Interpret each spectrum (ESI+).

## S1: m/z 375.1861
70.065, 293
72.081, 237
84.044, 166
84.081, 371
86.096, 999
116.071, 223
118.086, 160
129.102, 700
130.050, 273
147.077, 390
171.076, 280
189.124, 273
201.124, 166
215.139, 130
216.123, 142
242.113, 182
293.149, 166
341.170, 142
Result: Likely formula C15H26N4O7 ([M+H]+, ion C15H27N4O7+). Eluted at 27 s.
Peaks:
m/z 70.065 C4H8N+
m/z 72.081 C4H10N+
m/z 84.044 C4H6NO+
m/z 84.081 C5H10N+
m/z 86.096 C5H12N+
m/z 116.071 C5H10NO2+
m/z 118.086 C5H12NO2+
m/z 129.102 C6H13N2O+
m/z 130.050 C5H8NO3+
m/z 147.077 C5H11N2O3+
m/z 171.076 C7H11N2O3+
m/z 189.124 C8H17N2O3+
m/z 201.124 C9H17N2O3+
m/z 215.139 C10H19N2O3+
m/z 216.123 C10H18NO4+
m/z 242.113 C10H16N3O4+

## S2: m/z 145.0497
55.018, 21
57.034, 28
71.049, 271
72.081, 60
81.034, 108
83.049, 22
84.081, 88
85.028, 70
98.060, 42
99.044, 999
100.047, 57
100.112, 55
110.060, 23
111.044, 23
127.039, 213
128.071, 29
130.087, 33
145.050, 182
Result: The ion is C6H9O4+. Eluted at 27 s.
Peaks:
m/z 71.049 C4H7O+
m/z 81.034 C5H5O+
m/z 85.028 C4H5O2+
m/z 99.044 C5H7O2+
m/z 127.039 C6H7O3+
m/z 145.050 C6H9O4+ (precursor)

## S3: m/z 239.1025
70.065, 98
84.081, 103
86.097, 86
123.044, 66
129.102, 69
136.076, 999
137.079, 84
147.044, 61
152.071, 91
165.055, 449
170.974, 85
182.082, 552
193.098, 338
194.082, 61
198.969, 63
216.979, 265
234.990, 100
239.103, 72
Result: Tentative: Gly-Tyr (C11H14N2O4, [M+H]+), NCC(=O)NC(Cc1ccc(O)cc1)C(=O)O, or a close isomer. Class: Organic acids and derivatives > Carboxylic acids and derivatives. Eluted at 28 s.
Peaks:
m/z 70.065 C4H8N+
m/z 84.081 C5H10N+
m/z 86.097 C5H12N+
m/z 123.044 C7H7O2+
m/z 136.076 C8H10NO+
m/z 147.044 C9H7O2+
m/z 165.055 C9H9O3+
m/z 182.082 C9H12NO3+
m/z 193.098 C10H13N2O2+
m/z 194.082 C10H12NO3+
m/z 239.103 C11H15N2O4+ (precursor)

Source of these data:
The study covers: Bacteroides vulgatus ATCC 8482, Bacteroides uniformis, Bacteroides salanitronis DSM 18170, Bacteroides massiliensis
MS platform: Q Exactive
Preparation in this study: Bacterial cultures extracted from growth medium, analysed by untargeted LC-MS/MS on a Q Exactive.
Strain: Lactobacillus johnsonii
Data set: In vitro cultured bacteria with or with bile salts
Tags: Bile acids, Mono-culture
MassIVE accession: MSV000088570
